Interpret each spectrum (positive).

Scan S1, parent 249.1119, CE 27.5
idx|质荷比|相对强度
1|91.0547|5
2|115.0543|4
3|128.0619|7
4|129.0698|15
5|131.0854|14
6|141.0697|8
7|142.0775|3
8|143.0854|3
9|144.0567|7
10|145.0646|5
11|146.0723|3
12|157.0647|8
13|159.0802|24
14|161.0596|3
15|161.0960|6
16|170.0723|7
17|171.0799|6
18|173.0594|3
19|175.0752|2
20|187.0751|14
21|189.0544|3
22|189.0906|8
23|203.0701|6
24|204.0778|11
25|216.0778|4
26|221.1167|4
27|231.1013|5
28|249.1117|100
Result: The ion is C14H17O4+. Estimated probability 1.00.
Peak formulas, by exact mass: 249.1117: precursor; 231.1013: C14H15O3+; 221.1167: C13H17O3+; 216.0778: C13H12O3+•; 204.0778: C12H12O3+•; 203.0701: C12H11O3+; 189.0906: C12H13O2+; 189.0544: C11H9O3+; 187.0751: C12H11O2+; 175.0752: C11H11O2+; 173.0594: C11H9O2+; 171.0799: C12H11O+; 170.0723: C12H10O+•; 161.0960: C11H13O+; 161.0596: C10H9O2+; 159.0802: C11H11O+; 157.0647: C11H9O+; 146.0723: C10H10O+•; 145.0646: C10H9O+; 144.0567: C10H8O+•; 143.0854: C11H11+; 142.0775: C11H10+•; 141.0697: C11H9+; 131.0854: C10H11+; 129.0698: C10H9+; 128.0619: C10H8+•; 115.0543: C9H7+; 91.0547: C7H7+

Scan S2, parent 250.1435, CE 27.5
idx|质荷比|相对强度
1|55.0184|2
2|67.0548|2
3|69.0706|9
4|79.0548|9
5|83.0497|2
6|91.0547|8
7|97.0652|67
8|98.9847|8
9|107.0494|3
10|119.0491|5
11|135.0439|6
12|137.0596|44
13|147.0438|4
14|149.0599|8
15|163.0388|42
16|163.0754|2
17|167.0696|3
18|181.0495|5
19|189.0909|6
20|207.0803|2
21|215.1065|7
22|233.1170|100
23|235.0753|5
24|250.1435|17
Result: The ion is C14H20NO3+. Estimated probability 0.99.
Peak formulas, by exact mass: 250.1435: precursor; 233.1170: C14H17O3+; 215.1065: C14H15O2+; 189.0909: C12H13O2+; 163.0388: C9H7O3+; 149.0599: C9H9O2+; 137.0596: C8H9O2+; 135.0439: C8H7O2+; 119.0491: C8H7O+; 97.0652: C6H9O+; 91.0547: C7H7+; 79.0548: C6H7+; 69.0706: C5H9+

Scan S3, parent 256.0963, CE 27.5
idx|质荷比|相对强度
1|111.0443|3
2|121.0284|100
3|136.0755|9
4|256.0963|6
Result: The ion is C15H14NO3+. Estimated probability 1.00.
Peak formulas, by exact mass: 256.0963: precursor; 136.0755: C8H10NO+; 121.0284: C7H5O2+

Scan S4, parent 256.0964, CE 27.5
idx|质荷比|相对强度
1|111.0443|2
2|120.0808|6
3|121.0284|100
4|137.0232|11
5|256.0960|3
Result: The ion is C15H14NO3+. Estimated probability 1.00.
Peak formulas, by exact mass: 256.0960: precursor; 137.0232: C7H5O3+; 121.0284: C7H5O2+; 120.0808: C8H10N+

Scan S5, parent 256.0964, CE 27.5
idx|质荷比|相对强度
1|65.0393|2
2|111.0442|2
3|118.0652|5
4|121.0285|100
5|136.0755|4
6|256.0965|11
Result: The ion is C15H14NO3+. Estimated probability 1.00.
Peak formulas, by exact mass: 256.0965: precursor; 136.0755: C8H10NO+; 121.0285: C7H5O2+; 118.0652: C8H8N+

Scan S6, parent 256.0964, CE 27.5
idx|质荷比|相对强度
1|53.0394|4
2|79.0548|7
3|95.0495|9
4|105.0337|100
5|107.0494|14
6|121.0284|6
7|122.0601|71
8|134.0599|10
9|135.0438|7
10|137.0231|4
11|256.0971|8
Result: Likely formula C15H13NO3 ([M+H]+, ion C15H14NO3+). Class: Benzene and substituted derivatives. Estimated probability 0.84.
Peak formulas, by exact mass: 256.0971: precursor; 135.0438: C8H7O2+; 134.0599: C8H8NO+; 122.0601: C7H8NO+; 121.0284: C7H5O2+; 107.0494: C7H7O+; 105.0337: C7H5O+; 95.0495: C6H7O+; 79.0548: C6H7+

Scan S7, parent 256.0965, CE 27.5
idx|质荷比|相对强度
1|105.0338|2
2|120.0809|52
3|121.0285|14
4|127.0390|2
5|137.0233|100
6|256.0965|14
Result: The ion is C15H14NO3+. Estimated probability 0.98.
Ranked candidates for C15H15NO4 [M+H-H2O]+: 2,5-dihydroxy-N-(2-hydroxy-2-phenylethyl)benzamide, O=C(NCC(O)c1ccccc1)c1cc(O)ccc1O 0.30; 2,3-dihydroxy-N-(2-hydroxy-2-phenylethyl)benzamide, O=C(NCC(O)c1ccccc1)c1cccc(O)c1O 0.04; none of these 0.66
Peak formulas, by exact mass: 256.0965: precursor; 137.0233: C7H5O3+; 121.0285: C7H5O2+; 120.0809: C8H10N+

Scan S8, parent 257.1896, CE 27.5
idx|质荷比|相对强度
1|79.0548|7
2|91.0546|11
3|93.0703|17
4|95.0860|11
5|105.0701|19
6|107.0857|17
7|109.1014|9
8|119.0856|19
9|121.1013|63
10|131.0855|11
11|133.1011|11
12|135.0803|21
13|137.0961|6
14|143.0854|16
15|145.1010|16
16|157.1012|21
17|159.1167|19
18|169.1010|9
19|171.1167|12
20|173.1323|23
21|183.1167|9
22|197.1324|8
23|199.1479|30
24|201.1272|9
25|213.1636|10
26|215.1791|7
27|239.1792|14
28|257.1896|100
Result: The ion is C18H25O+. Class: Prenol lipids. Estimated probability 1.00.
Peak formulas, by exact mass: 257.1896: precursor; 239.1792: C18H23+; 215.1791: C16H23+; 213.1636: C16H21+; 201.1272: C14H17O+; 199.1479: C15H19+; 197.1324: C15H17+; 183.1167: C14H15+; 173.1323: C13H17+; 171.1167: C13H15+; 169.1010: C13H13+; 159.1167: C12H15+; 157.1012: C12H13+; 145.1010: C11H13+; 143.0854: C11H11+; 137.0961: C9H13O+; 135.0803: C9H11O+; 133.1011: C10H13+; 131.0855: C10H11+; 121.1013: C9H13+; 119.0856: C9H11+; 109.1014: C8H13+; 107.0857: C8H11+; 105.0701: C8H9+; 95.0860: C7H11+; 93.0703: C7H9+; 91.0546: C7H7+; 79.0548: C6H7+

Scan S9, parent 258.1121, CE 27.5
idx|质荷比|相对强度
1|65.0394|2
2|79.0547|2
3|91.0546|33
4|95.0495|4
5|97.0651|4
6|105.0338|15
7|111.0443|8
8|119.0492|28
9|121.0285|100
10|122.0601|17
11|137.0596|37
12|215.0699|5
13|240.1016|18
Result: Likely formula C15H15NO3 ([M+H]+, ion C15H16NO3+). Estimated probability 0.98.
Peak formulas, by exact mass: 240.1016: C15H14NO2+; 215.0699: C13H11O3+; 137.0596: C8H9O2+; 122.0601: C7H8NO+; 121.0285: C7H5O2+; 119.0492: C8H7O+; 111.0443: C6H7O2+; 105.0338: C7H5O+; 97.0651: C6H9O+; 91.0546: C7H7+

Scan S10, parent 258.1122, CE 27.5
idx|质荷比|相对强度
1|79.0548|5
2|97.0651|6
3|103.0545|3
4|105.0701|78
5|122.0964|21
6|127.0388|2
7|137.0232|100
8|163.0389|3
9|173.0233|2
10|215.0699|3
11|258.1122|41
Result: Likely formula C15H15NO3 ([M+H]+, ion C15H16NO3+). Estimated probability 1.00.
Ranked candidates for C15H15NO3 [M+H]+: O=C(NCCc1ccccc1)c1cc(O)ccc1O (in silico) 0.18; 2,3-dihydroxy-N-(2-phenylethyl)benzamide, O=C(NCCc1ccccc1)c1cccc(O)c1O 0.09; 3,4-dihydroxy-N-(2-phenylethyl)benzamide, O=C(NCCc1ccccc1)c1ccc(O)c(O)c1 (in silico) 0.04; none of these 0.69
Peak formulas, by exact mass: 258.1122: precursor; 137.0232: C7H5O3+; 122.0964: C8H12N+; 105.0701: C8H9+; 97.0651: C6H9O+; 79.0548: C6H7+

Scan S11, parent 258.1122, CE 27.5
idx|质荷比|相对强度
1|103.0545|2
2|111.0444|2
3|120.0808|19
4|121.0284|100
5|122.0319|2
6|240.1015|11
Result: Likely formula C15H15NO3 ([M+H]+, ion C15H16NO3+). Estimated probability 0.98.
Ranked candidates for C15H15NO3 [M+H]+: 3-hydroxy-N-(2-hydroxy-2-phenylethyl)benzamide, O=C(NCC(O)c1ccccc1)c1cccc(O)c1 0.12; none of these 0.88
Peak formulas, by exact mass: 240.1015: C15H14NO2+; 121.0284: C7H5O2+; 120.0808: C8H10N+

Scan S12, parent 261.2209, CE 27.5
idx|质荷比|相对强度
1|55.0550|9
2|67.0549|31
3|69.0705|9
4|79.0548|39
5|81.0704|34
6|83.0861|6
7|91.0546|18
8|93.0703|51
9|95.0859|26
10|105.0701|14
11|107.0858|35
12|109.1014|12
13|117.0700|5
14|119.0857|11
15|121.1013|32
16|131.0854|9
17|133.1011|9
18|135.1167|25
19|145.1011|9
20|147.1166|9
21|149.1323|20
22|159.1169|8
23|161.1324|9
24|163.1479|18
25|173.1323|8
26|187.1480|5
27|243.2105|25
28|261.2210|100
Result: The ion is C18H29O+. Estimated probability 1.00.
Peak formulas, by exact mass: 261.2210: precursor; 243.2105: C18H27+; 187.1480: C14H19+; 173.1323: C13H17+; 163.1479: C12H19+; 161.1324: C12H17+; 159.1169: C12H15+; 149.1323: C11H17+; 147.1166: C11H15+; 145.1011: C11H13+; 135.1167: C10H15+; 133.1011: C10H13+; 131.0854: C10H11+; 121.1013: C9H13+; 119.0857: C9H11+; 117.0700: C9H9+; 109.1014: C8H13+; 107.0858: C8H11+; 105.0701: C8H9+; 95.0859: C7H11+; 93.0703: C7H9+; 91.0546: C7H7+; 83.0861: C6H11+; 81.0704: C6H9+; 79.0548: C6H7+; 69.0705: C5H9+; 67.0549: C5H7+; 55.0550: C4H7+

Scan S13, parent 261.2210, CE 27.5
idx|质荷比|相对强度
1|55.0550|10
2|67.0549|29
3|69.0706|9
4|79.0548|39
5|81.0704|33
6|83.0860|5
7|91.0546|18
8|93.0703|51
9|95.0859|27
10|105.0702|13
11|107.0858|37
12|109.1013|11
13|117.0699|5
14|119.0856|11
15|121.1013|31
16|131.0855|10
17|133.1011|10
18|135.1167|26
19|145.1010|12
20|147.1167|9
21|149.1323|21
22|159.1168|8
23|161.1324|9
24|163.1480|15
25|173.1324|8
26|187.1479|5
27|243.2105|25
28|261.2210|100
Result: The ion is C18H29O+. Estimated probability 1.00.
Peak formulas, by exact mass: 261.2210: precursor; 243.2105: C18H27+; 187.1479: C14H19+; 173.1324: C13H17+; 163.1480: C12H19+; 161.1324: C12H17+; 159.1168: C12H15+; 149.1323: C11H17+; 147.1167: C11H15+; 145.1010: C11H13+; 135.1167: C10H15+; 133.1011: C10H13+; 131.0855: C10H11+; 121.1013: C9H13+; 119.0856: C9H11+; 117.0699: C9H9+; 109.1013: C8H13+; 107.0858: C8H11+; 105.0702: C8H9+; 95.0859: C7H11+; 93.0703: C7H9+; 91.0546: C7H7+; 83.0860: C6H11+; 81.0704: C6H9+; 79.0548: C6H7+; 69.0706: C5H9+; 67.0549: C5H7+; 55.0550: C4H7+

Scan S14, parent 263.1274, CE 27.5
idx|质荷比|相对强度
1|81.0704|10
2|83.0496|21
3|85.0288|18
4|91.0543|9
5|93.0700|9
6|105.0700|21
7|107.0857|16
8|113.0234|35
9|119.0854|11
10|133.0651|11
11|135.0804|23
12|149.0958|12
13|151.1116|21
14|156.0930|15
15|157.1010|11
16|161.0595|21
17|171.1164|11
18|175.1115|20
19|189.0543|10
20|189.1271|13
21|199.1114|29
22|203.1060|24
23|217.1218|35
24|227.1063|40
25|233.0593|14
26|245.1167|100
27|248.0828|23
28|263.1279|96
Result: Likely formula C15H18O4 ([M+H]+, ion C15H19O4+). Estimated probability 0.80.
Peak formulas, by exact mass: 263.1279: precursor; 245.1167: C15H17O3+; 227.1063: C15H15O2+; 217.1218: C14H17O2+; 203.1060: C13H15O2+; 199.1114: C14H15O+; 189.1271: C13H17O+; 189.0543: C11H9O3+; 175.1115: C12H15O+; 171.1164: C13H15+; 161.0595: C10H9O2+; 157.1010: C12H13+; 156.0930: C12H12+•; 151.1116: C10H15O+; 149.0958: C10H13O+; 135.0804: C9H11O+; 133.0651: C9H9O+; 119.0854: C9H11+; 113.0234: C5H5O3+; 107.0857: C8H11+; 105.0700: C8H9+; 93.0700: C7H9+; 91.0543: C7H7+; 85.0288: C4H5O2+; 83.0496: C5H7O+; 81.0704: C6H9+

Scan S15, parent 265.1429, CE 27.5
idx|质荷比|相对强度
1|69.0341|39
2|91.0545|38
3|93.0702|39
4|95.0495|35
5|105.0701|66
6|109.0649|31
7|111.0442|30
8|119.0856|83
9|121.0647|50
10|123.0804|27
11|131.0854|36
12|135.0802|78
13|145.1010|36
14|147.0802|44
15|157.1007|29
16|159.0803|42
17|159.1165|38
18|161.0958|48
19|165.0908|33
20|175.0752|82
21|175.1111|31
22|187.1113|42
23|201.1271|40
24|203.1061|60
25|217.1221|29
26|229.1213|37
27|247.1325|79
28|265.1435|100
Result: The ion is C15H21O4+. Estimated probability 1.00.
Peak formulas, by exact mass: 265.1435: precursor; 247.1325: C15H19O3+; 217.1221: C14H17O2+; 203.1061: C13H15O2+; 201.1271: C14H17O+; 187.1113: C13H15O+; 175.1111: C12H15O+; 175.0752: C11H11O2+; 165.0908: C10H13O2+; 161.0958: C11H13O+; 159.1165: C12H15+; 159.0803: C11H11O+; 157.1007: C12H13+; 147.0802: C10H11O+; 145.1010: C11H13+; 135.0802: C9H11O+; 131.0854: C10H11+; 123.0804: C8H11O+; 121.0647: C8H9O+; 119.0856: C9H11+; 111.0442: C6H7O2+; 109.0649: C7H9O+; 105.0701: C8H9+; 95.0495: C6H7O+; 93.0702: C7H9+; 91.0545: C7H7+; 69.0341: C4H5O+

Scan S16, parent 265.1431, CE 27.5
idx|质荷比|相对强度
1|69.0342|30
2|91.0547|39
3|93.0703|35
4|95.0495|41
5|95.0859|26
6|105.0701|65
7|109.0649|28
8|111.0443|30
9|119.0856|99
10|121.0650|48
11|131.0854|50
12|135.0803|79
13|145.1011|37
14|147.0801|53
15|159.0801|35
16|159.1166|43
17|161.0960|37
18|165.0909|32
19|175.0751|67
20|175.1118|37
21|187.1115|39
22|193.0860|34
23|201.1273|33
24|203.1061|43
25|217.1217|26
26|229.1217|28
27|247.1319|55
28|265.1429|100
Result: The ion is C15H21O4+. Estimated probability 1.00.
Peak formulas, by exact mass: 265.1429: precursor; 229.1217: C15H17O2+; 217.1217: C14H17O2+; 203.1061: C13H15O2+; 201.1273: C14H17O+; 193.0860: C11H13O3+; 187.1115: C13H15O+; 175.1118: C12H15O+; 175.0751: C11H11O2+; 165.0909: C10H13O2+; 161.0960: C11H13O+; 159.1166: C12H15+; 159.0801: C11H11O+; 147.0801: C10H11O+; 145.1011: C11H13+; 135.0803: C9H11O+; 131.0854: C10H11+; 121.0650: C8H9O+; 119.0856: C9H11+; 111.0443: C6H7O2+; 109.0649: C7H9O+; 105.0701: C8H9+; 95.0859: C7H11+; 95.0495: C6H7O+; 93.0703: C7H9+; 91.0547: C7H7+; 69.0342: C4H5O+

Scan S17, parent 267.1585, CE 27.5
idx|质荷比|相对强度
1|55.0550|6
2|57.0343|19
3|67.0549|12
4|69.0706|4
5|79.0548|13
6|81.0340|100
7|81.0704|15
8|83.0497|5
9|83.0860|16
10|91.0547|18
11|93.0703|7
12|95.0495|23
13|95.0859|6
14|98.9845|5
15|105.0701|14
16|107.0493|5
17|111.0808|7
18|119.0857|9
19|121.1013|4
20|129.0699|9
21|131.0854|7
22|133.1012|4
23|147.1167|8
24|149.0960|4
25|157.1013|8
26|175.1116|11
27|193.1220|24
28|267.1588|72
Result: The ion is C15H23O4+. Estimated probability 0.99.
Peak formulas, by exact mass: 267.1588: precursor; 193.1220: C12H17O2+; 175.1116: C12H15O+; 157.1013: C12H13+; 149.0960: C10H13O+; 147.1167: C11H15+; 131.0854: C10H11+; 129.0699: C10H9+; 121.1013: C9H13+; 119.0857: C9H11+; 111.0808: C7H11O+; 107.0493: C7H7O+; 105.0701: C8H9+; 95.0859: C7H11+; 95.0495: C6H7O+; 93.0703: C7H9+; 91.0547: C7H7+; 83.0860: C6H11+; 83.0497: C5H7O+; 81.0704: C6H9+; 81.0340: C5H5O+; 79.0548: C6H7+; 67.0549: C5H7+; 57.0343: C3H5O+; 55.0550: C4H7+

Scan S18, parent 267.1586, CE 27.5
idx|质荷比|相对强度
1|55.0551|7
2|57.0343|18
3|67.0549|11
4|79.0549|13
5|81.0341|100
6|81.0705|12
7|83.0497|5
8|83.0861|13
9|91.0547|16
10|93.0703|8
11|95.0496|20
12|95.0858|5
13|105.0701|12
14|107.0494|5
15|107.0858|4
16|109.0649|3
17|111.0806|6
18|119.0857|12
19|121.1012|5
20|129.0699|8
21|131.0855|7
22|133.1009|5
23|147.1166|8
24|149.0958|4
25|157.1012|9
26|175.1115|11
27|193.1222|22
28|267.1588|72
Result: The ion is C15H23O4+. Estimated probability 0.99.
Peak formulas, by exact mass: 267.1588: precursor; 193.1222: C12H17O2+; 175.1115: C12H15O+; 157.1012: C12H13+; 147.1166: C11H15+; 133.1009: C10H13+; 131.0855: C10H11+; 129.0699: C10H9+; 121.1012: C9H13+; 119.0857: C9H11+; 111.0806: C7H11O+; 107.0494: C7H7O+; 105.0701: C8H9+; 95.0858: C7H11+; 95.0496: C6H7O+; 93.0703: C7H9+; 91.0547: C7H7+; 83.0861: C6H11+; 83.0497: C5H7O+; 81.0705: C6H9+; 81.0341: C5H5O+; 79.0549: C6H7+; 67.0549: C5H7+; 57.0343: C3H5O+; 55.0551: C4H7+

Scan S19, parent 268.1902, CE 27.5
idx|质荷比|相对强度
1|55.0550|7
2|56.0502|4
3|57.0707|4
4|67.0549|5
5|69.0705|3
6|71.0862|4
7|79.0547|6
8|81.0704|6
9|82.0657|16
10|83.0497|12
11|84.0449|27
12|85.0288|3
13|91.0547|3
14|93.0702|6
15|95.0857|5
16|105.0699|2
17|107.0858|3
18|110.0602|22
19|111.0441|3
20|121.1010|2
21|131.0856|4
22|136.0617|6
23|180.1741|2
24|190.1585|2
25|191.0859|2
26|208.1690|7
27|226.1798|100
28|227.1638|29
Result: The ion is C15H26NO3+. Estimated probability 0.99.
Peak formulas, by exact mass: 227.1638: C13H23O3+; 226.1798: C13H24NO2+; 208.1690: C13H22NO+; 110.0602: C6H8NO+; 95.0857: C7H11+; 93.0702: C7H9+; 84.0449: C4H6NO+; 83.0497: C5H7O+; 82.0657: C5H8N+; 81.0704: C6H9+; 79.0547: C6H7+; 67.0549: C5H7+; 55.0550: C4H7+

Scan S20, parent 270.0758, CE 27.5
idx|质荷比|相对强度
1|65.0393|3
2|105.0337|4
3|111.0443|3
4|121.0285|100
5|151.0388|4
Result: The ion is C15H12NO4+. Estimated probability 0.93.
Peak formulas, by exact mass: 121.0285: C7H5O2+

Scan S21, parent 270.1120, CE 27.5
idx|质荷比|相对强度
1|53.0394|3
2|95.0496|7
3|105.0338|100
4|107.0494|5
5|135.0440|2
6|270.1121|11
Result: The ion is C16H16NO3+. Estimated probability 0.98.
Peak formulas, by exact mass: 270.1121: precursor; 107.0494: C7H7O+; 105.0338: C7H5O+; 95.0496: C6H7O+

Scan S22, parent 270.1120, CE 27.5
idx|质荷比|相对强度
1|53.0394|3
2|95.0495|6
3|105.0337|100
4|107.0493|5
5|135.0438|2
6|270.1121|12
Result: The ion is C16H16NO3+. Estimated probability 0.98.
Peak formulas, by exact mass: 270.1121: precursor; 107.0493: C7H7O+; 105.0337: C7H5O+; 95.0495: C6H7O+

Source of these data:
Source given for the study: Houttuynia cordata
Instrument: Q Exactive
Title: Reference metabolome of Houttuynia cordata, several tissues, redundant spectra removed
